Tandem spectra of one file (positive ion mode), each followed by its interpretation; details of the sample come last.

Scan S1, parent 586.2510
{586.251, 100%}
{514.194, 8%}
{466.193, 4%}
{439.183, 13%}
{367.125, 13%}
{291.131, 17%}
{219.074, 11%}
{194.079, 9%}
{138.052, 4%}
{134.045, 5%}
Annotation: Likely formula C31H37N3O7 ([M+Na]+, ion C31H37N3NaO7+). It comes off at 6.2 min.
Chance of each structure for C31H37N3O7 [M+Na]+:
  CC1NC(=O)C(C(C)C)OC(=O)C(Cc2ccccc2)NC(=O)C(Cc2ccccc2)OC(=O)C2CCCN2C1=O (in silico), p=0.14
  none of these, p=0.86
Peak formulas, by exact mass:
  m/z 586.251 C31H37N3NaO7+ precursor
  m/z 514.194 C27H29N3NaO6+
  m/z 466.193 C23H29N3NaO6+
  m/z 439.183 C22H28N2NaO6+
  m/z 367.125 C18H20N2NaO5+
  m/z 291.131 C13H20N2NaO4+
  m/z 219.074 C9H12N2NaO3+
  m/z 194.079 C8H13NNaO3+
  m/z 138.052 C5H9NNaO2+
  m/z 134.045 C4H8NO4+

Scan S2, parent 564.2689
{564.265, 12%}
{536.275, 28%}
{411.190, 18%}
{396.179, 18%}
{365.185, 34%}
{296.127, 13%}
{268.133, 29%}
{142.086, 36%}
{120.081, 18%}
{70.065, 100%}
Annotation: Likely formula C31H37N3O7 ([M+H]+, ion C31H38N3O7+). It comes off at 6.3 min.
Chance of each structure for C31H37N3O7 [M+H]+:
  CC1NC(=O)C(C(C)C)OC(=O)C(Cc2ccccc2)NC(=O)C(Cc2ccccc2)OC(=O)C2CCCN2C1=O (in silico), p=0.18
  none of these, p=0.82
Peak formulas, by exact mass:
  m/z 564.265 C31H38N3O7+ precursor
  m/z 536.275 C30H38N3O6+
  m/z 411.190 C23H27N2O5+
  m/z 396.179 C23H26NO5+
  m/z 365.185 C22H25N2O3+
  m/z 296.127 C18H18NO3+
  m/z 268.133 C17H18NO2+
  m/z 142.086 C7H12NO2+
  m/z 120.081 C8H10N+
  m/z 70.065 C4H8N+

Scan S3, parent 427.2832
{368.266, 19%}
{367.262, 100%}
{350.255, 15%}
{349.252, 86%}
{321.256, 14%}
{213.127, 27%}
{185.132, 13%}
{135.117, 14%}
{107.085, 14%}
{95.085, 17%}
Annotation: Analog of 1-Naphthalenepentanoic acid, decahydro-5-(methoxycarbonyl)-beta,5,8a-trimethyl-2-methylene- (C=C1CCC2C(C)(C(=O)OC)CCCC2(C)C1CCC(C)CC(=O)O); mass difference +76.0313, +C6H4. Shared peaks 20, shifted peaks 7. Formula C27H38O4, [M+H]+. The formula is firmer than the structure. It comes off at 6.3 min.
Peak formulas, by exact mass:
  m/z 367.262 C25H35O2+
  m/z 349.252 C25H33O+
  m/z 321.256 C24H33+
  m/z 185.132 C14H17+
  m/z 135.117 C10H15+
  m/z 107.085 C8H11+
  m/z 95.085 C7H11+

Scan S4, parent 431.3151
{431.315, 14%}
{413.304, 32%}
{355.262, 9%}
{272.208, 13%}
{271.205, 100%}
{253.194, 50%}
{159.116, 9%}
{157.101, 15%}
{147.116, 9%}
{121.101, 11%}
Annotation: Ion formula C27H43O4+; adduct and structure open. Likely class: Steroids and steroid derivatives. It comes off at 6.3 min.
Peak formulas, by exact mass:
  m/z 431.315 C27H43O4+ precursor
  m/z 413.304 C27H41O3+
  m/z 355.262 C24H35O2+
  m/z 271.205 C19H27O+
  m/z 253.194 C19H25+
  m/z 159.116 C12H15+
  m/z 157.101 C12H13+
  m/z 147.116 C11H15+

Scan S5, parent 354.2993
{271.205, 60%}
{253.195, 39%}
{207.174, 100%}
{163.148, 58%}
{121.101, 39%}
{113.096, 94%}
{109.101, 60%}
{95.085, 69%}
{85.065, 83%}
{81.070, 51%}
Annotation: Likely formula C21H36O3 ([M+NH4]+, ion C21H40NO3+). It comes off at 6.3 min.
Peak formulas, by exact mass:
  m/z 207.174 C14H23O+
  m/z 163.148 C12H19+
  m/z 113.096 C7H13O+
  m/z 109.101 C8H13+
  m/z 95.085 C7H11+
  m/z 85.065 C5H9O+
  m/z 81.070 C6H9+

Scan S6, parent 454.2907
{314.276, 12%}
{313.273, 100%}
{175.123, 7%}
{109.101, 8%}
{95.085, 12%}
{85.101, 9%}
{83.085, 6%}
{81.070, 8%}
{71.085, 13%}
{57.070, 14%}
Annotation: lysophosphatidylethanolamine; LPE 16:0; C21H44NO7P; [M+H]+. Branching and the place of the chain on the backbone are not determined. It comes off at 6.3 min.
Peak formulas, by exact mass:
  m/z 313.273 C19H37O3+
  m/z 109.101 C8H13+
  m/z 95.085 C7H11+
  m/z 85.101 C6H13+
  m/z 83.085 C6H11+
  m/z 81.070 C6H9+
  m/z 71.085 C5H11+
  m/z 57.070 C4H9+

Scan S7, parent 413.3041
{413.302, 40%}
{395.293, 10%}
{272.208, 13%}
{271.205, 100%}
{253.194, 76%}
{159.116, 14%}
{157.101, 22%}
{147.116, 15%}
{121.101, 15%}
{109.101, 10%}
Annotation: Ion formula C27H41O3+; adduct and structure open. It comes off at 6.3 min.
Peak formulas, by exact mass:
  m/z 413.302 C27H41O3+ precursor
  m/z 395.293 C27H39O2+
  m/z 271.205 C19H27O+
  m/z 253.194 C19H25+
  m/z 159.116 C12H15+
  m/z 157.101 C12H13+
  m/z 147.116 C11H15+
  m/z 109.101 C8H13+

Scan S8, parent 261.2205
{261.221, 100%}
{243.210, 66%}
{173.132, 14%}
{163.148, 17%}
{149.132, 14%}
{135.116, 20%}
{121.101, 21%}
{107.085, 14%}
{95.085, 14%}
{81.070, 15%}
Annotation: Ion formula C18H29O+; adduct and structure open. It comes off at 6.3 min.
Peak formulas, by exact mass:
  m/z 261.221 C18H29O+ precursor
  m/z 243.210 C18H27+
  m/z 173.132 C13H17+
  m/z 163.148 C12H19+
  m/z 149.132 C11H17+
  m/z 135.116 C10H15+
  m/z 107.085 C8H11+
  m/z 95.085 C7H11+
  m/z 81.070 C6H9+

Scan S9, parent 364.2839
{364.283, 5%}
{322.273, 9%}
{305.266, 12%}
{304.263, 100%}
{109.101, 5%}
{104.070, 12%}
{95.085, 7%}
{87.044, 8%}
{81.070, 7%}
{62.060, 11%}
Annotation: Ion formula C22H38NO3+; adduct and structure open. It comes off at 6.3 min.
Chance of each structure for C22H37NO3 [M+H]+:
  CCC=CCC=CCC=CCCCCCCCC(=O)NCCOC(C)=O (in silico), p=0.10
  none of these, p=0.90
Peak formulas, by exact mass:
  m/z 364.283 C22H38NO3+ precursor
  m/z 322.273 C20H36NO2+
  m/z 304.263 C20H34NO+
  m/z 109.101 C8H13+
  m/z 104.070 C4H10NO2+
  m/z 95.085 C7H11+
  m/z 87.044 C4H7O2+
  m/z 81.070 C6H9+
  m/z 62.060 C2H8NO+

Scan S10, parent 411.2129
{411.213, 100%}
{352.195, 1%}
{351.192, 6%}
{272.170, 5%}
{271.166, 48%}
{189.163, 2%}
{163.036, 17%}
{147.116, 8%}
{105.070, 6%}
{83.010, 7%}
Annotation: Likely formula C23H32O5 ([M+Na]+, ion C23H32NaO5+). It comes off at 6.3 min.
Chance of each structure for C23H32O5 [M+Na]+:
  Tricycloalternarene b, CC(=O)OCC(C)=CCCC(C)C1=CCC2(C)OC3=C(CC12)C(=O)C(O)CC3, p=0.11
  none of these, p=0.89
Peak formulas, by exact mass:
  m/z 411.213 C23H32NaO5+ precursor
  m/z 351.192 C21H28NaO3+
  m/z 271.166 C16H24NaO2+
  m/z 189.163 C14H21+
  m/z 163.036 C7H8NaO3+
  m/z 147.116 C11H15+
  m/z 105.070 C8H9+
  m/z 83.010 C2H4NaO2+

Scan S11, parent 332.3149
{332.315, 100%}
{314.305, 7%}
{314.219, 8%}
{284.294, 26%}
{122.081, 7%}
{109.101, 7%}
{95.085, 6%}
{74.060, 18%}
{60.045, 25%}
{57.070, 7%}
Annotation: Ion formula C19H42NO3+; adduct and structure open. It comes off at 6.3 min.
Peak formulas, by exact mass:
  m/z 332.315 C19H42NO3+ precursor
  m/z 314.305 C19H40NO2+
  m/z 284.294 C18H38NO+
  m/z 122.081 C4H12NO3+
  m/z 109.101 C8H13+
  m/z 95.085 C7H11+
  m/z 74.060 C3H8NO+
  m/z 60.045 C2H6NO+
  m/z 57.070 C4H9+

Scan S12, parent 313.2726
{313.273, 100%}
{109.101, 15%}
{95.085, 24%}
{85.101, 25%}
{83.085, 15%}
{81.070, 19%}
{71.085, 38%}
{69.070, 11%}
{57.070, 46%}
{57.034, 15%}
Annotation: Ion formula C19H37O3+; adduct and structure open. It comes off at 6.4 min.
Peak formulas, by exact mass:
  m/z 313.273 C19H37O3+ precursor
  m/z 109.101 C8H13+
  m/z 95.085 C7H11+
  m/z 85.101 C6H13+
  m/z 83.085 C6H11+
  m/z 81.070 C6H9+
  m/z 71.085 C5H11+
  m/z 69.070 C5H9+
  m/z 57.070 C4H9+
  m/z 57.034 C3H5O+

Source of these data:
Sample origin: Alternaria
Mass spectrometer: Q Exactive
Material: fungal culture extract
Time: 3 weeks
Extract: ethyl acetate
Method: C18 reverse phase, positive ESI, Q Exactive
Title: Chemical and Genetic Fungal Diversity
Keywords: LCMS, ALTERNARIA
